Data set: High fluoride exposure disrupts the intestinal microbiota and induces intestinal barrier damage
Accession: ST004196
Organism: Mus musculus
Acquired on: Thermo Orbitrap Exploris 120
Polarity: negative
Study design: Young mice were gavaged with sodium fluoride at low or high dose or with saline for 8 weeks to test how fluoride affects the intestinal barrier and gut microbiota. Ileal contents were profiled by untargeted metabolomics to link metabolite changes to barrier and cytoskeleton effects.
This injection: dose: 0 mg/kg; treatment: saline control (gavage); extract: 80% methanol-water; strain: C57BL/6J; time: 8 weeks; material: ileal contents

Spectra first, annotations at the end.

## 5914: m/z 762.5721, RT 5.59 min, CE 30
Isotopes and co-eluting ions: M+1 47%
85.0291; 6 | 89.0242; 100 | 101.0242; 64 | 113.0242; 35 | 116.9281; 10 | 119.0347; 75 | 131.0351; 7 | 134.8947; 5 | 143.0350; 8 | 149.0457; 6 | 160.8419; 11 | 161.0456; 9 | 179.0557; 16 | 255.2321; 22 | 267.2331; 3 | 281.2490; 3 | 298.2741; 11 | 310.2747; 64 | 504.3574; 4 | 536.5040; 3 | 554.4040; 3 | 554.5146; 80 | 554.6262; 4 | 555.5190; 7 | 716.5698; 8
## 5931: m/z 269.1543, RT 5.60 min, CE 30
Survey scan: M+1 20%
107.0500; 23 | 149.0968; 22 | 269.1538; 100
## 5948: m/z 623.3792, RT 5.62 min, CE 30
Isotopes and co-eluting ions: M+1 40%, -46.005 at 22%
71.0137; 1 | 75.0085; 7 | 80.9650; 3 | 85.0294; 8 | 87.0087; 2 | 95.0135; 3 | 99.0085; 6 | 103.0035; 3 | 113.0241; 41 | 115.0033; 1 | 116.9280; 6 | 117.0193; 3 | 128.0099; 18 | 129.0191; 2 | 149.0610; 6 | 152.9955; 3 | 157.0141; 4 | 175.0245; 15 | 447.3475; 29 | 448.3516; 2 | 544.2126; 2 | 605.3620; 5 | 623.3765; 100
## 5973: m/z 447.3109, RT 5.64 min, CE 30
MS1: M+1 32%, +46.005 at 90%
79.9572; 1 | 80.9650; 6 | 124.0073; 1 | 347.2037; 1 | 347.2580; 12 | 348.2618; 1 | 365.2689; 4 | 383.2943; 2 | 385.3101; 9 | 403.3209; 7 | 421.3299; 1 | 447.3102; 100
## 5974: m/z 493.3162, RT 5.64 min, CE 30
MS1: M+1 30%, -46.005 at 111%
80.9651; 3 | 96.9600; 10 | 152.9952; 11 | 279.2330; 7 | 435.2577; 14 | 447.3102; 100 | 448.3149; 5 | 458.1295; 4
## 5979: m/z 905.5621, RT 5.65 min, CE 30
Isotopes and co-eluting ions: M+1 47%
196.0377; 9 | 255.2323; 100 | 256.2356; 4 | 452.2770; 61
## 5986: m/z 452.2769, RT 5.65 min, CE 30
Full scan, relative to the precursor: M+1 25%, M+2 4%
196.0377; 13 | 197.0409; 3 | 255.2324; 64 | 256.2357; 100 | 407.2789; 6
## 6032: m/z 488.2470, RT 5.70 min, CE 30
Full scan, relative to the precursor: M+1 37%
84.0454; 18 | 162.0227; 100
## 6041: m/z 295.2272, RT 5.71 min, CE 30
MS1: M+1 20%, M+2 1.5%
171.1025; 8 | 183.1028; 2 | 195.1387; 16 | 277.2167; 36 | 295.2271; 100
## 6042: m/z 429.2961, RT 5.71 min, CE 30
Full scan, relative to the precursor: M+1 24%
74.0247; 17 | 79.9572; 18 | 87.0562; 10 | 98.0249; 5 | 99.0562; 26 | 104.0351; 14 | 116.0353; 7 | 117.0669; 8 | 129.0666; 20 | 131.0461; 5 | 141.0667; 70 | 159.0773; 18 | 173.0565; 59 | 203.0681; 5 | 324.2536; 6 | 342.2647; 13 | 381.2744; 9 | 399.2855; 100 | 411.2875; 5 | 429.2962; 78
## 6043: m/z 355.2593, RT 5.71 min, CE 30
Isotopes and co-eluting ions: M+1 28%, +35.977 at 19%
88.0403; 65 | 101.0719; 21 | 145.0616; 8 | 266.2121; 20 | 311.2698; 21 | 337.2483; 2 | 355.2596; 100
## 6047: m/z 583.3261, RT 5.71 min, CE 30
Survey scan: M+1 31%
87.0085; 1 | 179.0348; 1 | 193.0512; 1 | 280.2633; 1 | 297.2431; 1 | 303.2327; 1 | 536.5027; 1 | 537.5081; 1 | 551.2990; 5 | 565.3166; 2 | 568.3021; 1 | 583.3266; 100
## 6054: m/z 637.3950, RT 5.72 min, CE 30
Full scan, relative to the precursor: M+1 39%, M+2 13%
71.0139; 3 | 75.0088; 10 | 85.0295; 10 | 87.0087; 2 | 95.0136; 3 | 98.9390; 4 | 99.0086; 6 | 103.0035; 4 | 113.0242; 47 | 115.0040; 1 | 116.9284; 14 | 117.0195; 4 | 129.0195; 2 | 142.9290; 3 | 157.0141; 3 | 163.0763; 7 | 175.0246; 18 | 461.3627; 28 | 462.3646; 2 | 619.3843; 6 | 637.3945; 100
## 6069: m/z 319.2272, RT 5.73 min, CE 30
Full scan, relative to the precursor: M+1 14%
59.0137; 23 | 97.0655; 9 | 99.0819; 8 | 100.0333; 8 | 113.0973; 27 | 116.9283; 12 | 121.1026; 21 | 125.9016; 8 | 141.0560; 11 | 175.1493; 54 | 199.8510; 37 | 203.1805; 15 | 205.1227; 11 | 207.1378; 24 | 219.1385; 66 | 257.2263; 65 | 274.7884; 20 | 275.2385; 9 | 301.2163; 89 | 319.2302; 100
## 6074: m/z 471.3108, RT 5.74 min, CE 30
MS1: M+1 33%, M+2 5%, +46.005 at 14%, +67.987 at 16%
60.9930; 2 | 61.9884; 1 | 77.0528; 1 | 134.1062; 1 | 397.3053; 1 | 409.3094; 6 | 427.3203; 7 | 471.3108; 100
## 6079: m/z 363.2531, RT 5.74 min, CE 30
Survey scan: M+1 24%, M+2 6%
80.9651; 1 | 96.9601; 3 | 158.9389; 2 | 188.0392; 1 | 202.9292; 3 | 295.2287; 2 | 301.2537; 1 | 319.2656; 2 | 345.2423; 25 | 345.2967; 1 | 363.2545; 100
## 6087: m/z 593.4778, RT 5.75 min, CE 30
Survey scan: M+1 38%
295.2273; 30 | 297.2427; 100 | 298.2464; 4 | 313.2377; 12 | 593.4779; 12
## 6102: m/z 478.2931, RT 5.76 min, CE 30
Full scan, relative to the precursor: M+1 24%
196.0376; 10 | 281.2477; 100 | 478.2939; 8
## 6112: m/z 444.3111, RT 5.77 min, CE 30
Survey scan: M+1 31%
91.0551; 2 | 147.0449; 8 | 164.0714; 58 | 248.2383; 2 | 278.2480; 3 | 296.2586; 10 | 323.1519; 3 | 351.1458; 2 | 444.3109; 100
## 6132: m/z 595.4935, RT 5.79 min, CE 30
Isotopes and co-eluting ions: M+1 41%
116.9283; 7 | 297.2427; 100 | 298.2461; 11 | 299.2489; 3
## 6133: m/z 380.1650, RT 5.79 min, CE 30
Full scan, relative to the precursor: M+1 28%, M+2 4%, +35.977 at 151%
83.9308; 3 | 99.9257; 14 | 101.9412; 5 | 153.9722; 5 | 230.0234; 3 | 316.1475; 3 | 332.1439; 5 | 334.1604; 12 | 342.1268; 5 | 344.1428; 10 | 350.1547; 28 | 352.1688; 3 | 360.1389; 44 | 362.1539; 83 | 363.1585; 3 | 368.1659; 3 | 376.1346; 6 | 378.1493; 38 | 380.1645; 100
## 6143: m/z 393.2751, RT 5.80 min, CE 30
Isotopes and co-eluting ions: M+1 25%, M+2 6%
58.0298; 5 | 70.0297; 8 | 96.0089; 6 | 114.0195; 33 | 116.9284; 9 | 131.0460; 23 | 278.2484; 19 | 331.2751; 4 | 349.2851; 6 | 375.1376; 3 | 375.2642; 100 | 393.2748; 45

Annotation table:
5914 (762.5721): Ion C41H80NO11-, likely [M+HCOO]- of C40H79NO9; structure open.
Annotated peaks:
m/z 85.0291 C4H5O2-
m/z 89.0242 C3H5O3-
m/z 101.0242 C4H5O3-
m/z 113.0242 C5H5O3-
m/z 119.0347 C4H7O4-
m/z 131.0351 C5H7O4-
m/z 143.0350 C6H7O4-
m/z 149.0457 C5H9O5-
m/z 161.0456 C6H9O5-
m/z 179.0557 C6H11O6-
m/z 255.2321 C16H31O2-
m/z 298.2741 C18H36NO2-
m/z 310.2747 C19H36NO2-
m/z 554.5146 C34H68NO4-
5931 (269.1543): Ion C18H21O2-, likely [M-H]- of C18H22O2; structure open. Class: Benzene and substituted derivatives.
Annotated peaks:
m/z 107.0500 C7H7O-
m/z 149.0968 C10H13O-
m/z 269.1538 C18H21O2- (precursor)
5948 (623.3792): Ion formula C34H55O10-; adduct and structure open.
Annotated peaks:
m/z 75.0085 C2H3O3-
m/z 85.0294 C4H5O2-
m/z 87.0087 C3H3O3-
m/z 95.0135 C5H3O2-
m/z 99.0085 C4H3O3-
m/z 103.0035 C3H3O4-
m/z 113.0241 C5H5O3-
m/z 117.0193 C4H5O4-
m/z 129.0191 C5H5O4-
m/z 149.0610 C9H9O2-
m/z 157.0141 C6H5O5-
m/z 175.0245 C6H7O6-
m/z 447.3475 C28H47O4-
m/z 623.3765 C34H55O10- (precursor)
5973 (447.3109): Ion formula C27H43O5-; adduct and structure open. Class: Steroids and steroid derivatives.
Annotated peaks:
m/z 347.2580 C22H35O3-
m/z 365.2689 C22H37O4- (C5H6O lost)
m/z 383.2943 C26H39O2- (CH2O2 + H2O lost)
m/z 385.3101 C26H41O2- (CH2O3 lost)
m/z 403.3209 C26H43O3- (CO2 lost)
m/z 447.3102 C27H43O5- (precursor)
5974 (493.3162): Ion formula C28H45O7-; adduct and structure open. Class: Steroids and steroid derivatives.
Annotated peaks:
m/z 279.2330 C18H31O2-
m/z 447.3102 C27H43O5- (CH2O2 lost)
5979 (905.5621): Ion formula C42H87N2O14P2-; adduct and structure open. Class: Glycerophospholipids.
Annotated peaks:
m/z 196.0377 C5H11NO5P-
m/z 255.2323 C16H31O2-
m/z 452.2770 C21H43NO7P-
5986 (452.2769): lysophosphatidylethanolamine; LPE 16:0; C21H44NO7P; [M-H]-.
Annotated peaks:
m/z 196.0377 C5H11NO5P-
m/z 255.2324 C16H31O2-
6032 (488.2470): Ion C27H38NO5S-, likely [M-H]- of C27H39NO5S; structure open.
Annotated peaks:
m/z 84.0454 C4H6NO-
m/z 162.0227 C5H8NO3S-
Ranked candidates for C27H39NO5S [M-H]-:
CCC=CCC=CCC=CCC=CCC=CCC=CC(CC(=O)O)SCC(NC(C)=O)C(=O)O (in silico) (0.15)
CCC=CCC=CCC=CCC=CCC=CC=CC(CCC(=O)O)SCC(NC(C)=O)C(=O)O (in silico) (0.03)
not listed (0.82)
6041 (295.2272): Ion formula C18H31O3-; adduct and structure open. Class: Fatty Acyls.
Annotated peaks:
m/z 171.1025 C9H15O3-
m/z 183.1028 C10H15O3-
m/z 195.1387 C12H19O2-
m/z 277.2167 C18H29O2- (H2O lost)
m/z 295.2271 C18H31O3- (precursor)
6042 (429.2961): Ion C22H41N2O6-, likely [M-H]- of C22H42N2O6; structure open. Class: Carboxylic acids and derivatives.
Annotated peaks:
m/z 74.0247 C2H4NO2-
m/z 87.0562 C3H7N2O-
m/z 98.0249 C4H4NO2-
m/z 99.0562 C4H7N2O-
m/z 104.0351 C3H6NO3-
m/z 116.0353 C4H6NO3-
m/z 117.0669 C4H9N2O2-
m/z 129.0666 C5H9N2O2-
m/z 131.0461 C4H7N2O3-
m/z 141.0667 C6H9N2O2-
m/z 159.0773 C6H11N2O3-
m/z 173.0565 C6H9N2O4-
m/z 324.2536 C19H34NO3-
m/z 342.2647 C19H36NO4- (C3H5NO2 lost)
m/z 381.2744 C21H37N2O4- (CH4O2 lost)
m/z 399.2855 C21H39N2O5- (CH2O lost)
m/z 429.2962 C22H41N2O6- (precursor)
Ranked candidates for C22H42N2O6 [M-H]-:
N-3-hydroxy-13-methyl-hexadecanoyl glycyl-serine, CC(C)CCCCCCCCCCCC(O)CC(=O)NCC(=O)NC(CO)C(=O)O (0.24)
CCCCCCCCCCCCCCC(O)CC(=O)NCC(=O)NC(CO)C(=O)O (in silico) (0.08)
not listed (0.68)
6043 (355.2593): Ion formula C19H35N2O4-; adduct and structure open. Class: Carboxylic acids and derivatives.
Annotated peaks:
m/z 88.0403 C3H6NO2-
m/z 101.0719 C4H9N2O-
m/z 145.0616 C5H9N2O3-
m/z 266.2121 C16H28NO2- (C3H7NO2 lost)
m/z 311.2698 C18H35N2O2- (CO2 lost)
m/z 355.2596 C19H35N2O4- (precursor)
6047 (583.3261): Best ion formula, uncertain: C34H47O8-.
Annotated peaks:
m/z 87.0085 C3H3O3-
m/z 179.0348 C9H7O4-
m/z 193.0512 C10H9O4-
m/z 297.2431 C18H33O3-
m/z 303.2327 C20H31O2-
m/z 551.2990 C33H43O7- (CH4O lost)
m/z 565.3166 C34H45O7- (H2O lost)
m/z 568.3021 C33H44O8-•
m/z 583.3266 C34H47O8- (precursor)
Ranked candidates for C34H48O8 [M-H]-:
COC1C(C)=CC2C(=O)OC3CC(CC=C(C)CC(C)C=CC=C4C(=O)OC1C42O)OC1(CCC(C)C(C(C)C)O1)C3 (0.11)
not listed (0.89)
6054 (637.3950): Ion formula C35H57O10-; adduct and structure open.
Annotated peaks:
m/z 71.0139 C3H3O2-
m/z 75.0088 C2H3O3-
m/z 85.0295 C4H5O2-
m/z 95.0136 C5H3O2-
m/z 99.0086 C4H3O3-
m/z 103.0035 C3H3O4-
m/z 113.0242 C5H5O3-
m/z 117.0195 C4H5O4-
m/z 129.0195 C5H5O4-
m/z 157.0141 C6H5O5-
m/z 163.0763 C10H11O2-
m/z 175.0246 C6H7O6-
m/z 461.3627 C29H49O4-
m/z 619.3843 C35H55O9- (H2O lost)
m/z 637.3945 C35H57O10- (precursor)
6069 (319.2272): Level 3: C20H32O3 | [M-H]- | FA 20:4;O or isomer. The places of the oxygens and of any double bond are not determined. Belongs to fatty acid.
Annotated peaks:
m/z 59.0137 C2H3O2-
m/z 99.0819 C6H11O-
m/z 113.0973 C7H13O-
m/z 121.1026 C9H13-
m/z 175.1493 C13H19-
m/z 203.1805 C15H23-
m/z 207.1378 C13H19O2-
m/z 219.1385 C14H19O2-
m/z 257.2263 C19H29- (CH2O3 lost)
m/z 275.2385 C19H31O- (CO2 lost)
m/z 301.2163 C20H29O2- (H2O lost)
m/z 319.2302 C20H31O3- (precursor)
6074 (471.3108): Ion formula C29H43O5-; adduct and structure open.
Annotated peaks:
m/z 60.9930 CHO3-
m/z 409.3094 C28H41O2- (CH2O3 lost)
m/z 427.3203 C28H43O3- (CO2 lost)
m/z 471.3108 C29H43O5- (precursor)
6079 (363.2531): Ion C22H35O4-, likely [M-H]- of C22H36O4; structure open. Class: Fatty Acyls.
Annotated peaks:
m/z 345.2423 C22H33O3- (H2O lost)
m/z 363.2545 C22H35O4- (precursor)
Ranked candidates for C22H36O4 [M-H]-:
O=C(O)CCCCCCCCCCCCCCCc1c(O)cccc1O (in silico) (0.12)
18-(5-oxo-2H-furan-3-yl)octadec-9-enoic acid, O=C(O)CCCCCCCC=CCCCCCCCCC1=CC(=O)OC1 (0.05)
not listed (0.83)
6087 (593.4778): Ion formula C36H65O6-; adduct and structure open. Class: Fatty Acyls.
Annotated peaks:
m/z 295.2273 C18H31O3-
m/z 297.2427 C18H33O3-
m/z 313.2377 C18H33O4-
m/z 593.4779 C36H65O6- (precursor)
6102 (478.2931): [M-H]- of LPE 18:1, C23H46NO7P (rule-based lipid annotation). Double-bond position and branching are not determined.
Annotated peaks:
m/z 196.0376 C5H11NO5P-
m/z 281.2477 C18H33O2-
m/z 478.2939 C23H45NO7P- (precursor)
6112 (444.3111): Ion C27H42NO4-, likely [M-H]- of C27H43NO4; structure open. Class: Carboxylic acids and derivatives.
Annotated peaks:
m/z 147.0449 C9H7O2-
m/z 164.0714 C9H10NO2-
m/z 248.2383 C17H30N-
m/z 278.2480 C18H32NO-
m/z 296.2586 C18H34NO2-
m/z 444.3109 C27H42NO4- (precursor)
6132 (595.4935): Ion formula C36H67O6-; adduct and structure open. Class: Fatty Acyls.
Annotated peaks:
m/z 297.2427 C18H33O3-
6133 (380.1650): Formula only (level 4): ion C26H22NO2-; adduct uncertain.
Annotated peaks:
m/z 332.1439 C25H18N- (CH4O2 lost)
m/z 334.1604 C25H20N- (CH2O2 lost)
m/z 344.1428 C26H18N- (2 H2O lost)
m/z 350.1547 C25H20NO- (CH2O lost)
m/z 362.1539 C26H20NO- (H2O lost)
m/z 380.1645 C26H22NO2- (precursor)
6143 (393.2751): Ion C22H37N2O4-, likely [M-H]- of C22H38N2O4; structure open. Class: Carboxylic acids and derivatives.
Annotated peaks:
m/z 58.0298 C2H4NO-
m/z 70.0297 C3H4NO-
m/z 96.0089 C4H2NO2-
m/z 114.0195 C4H4NO3-
m/z 131.0460 C4H7N2O3-
m/z 278.2484 C18H32NO-
m/z 349.2851 C21H37N2O2- (CO2 lost)
m/z 375.2642 C22H35N2O3- (H2O lost)
m/z 393.2748 C22H37N2O4- (precursor)
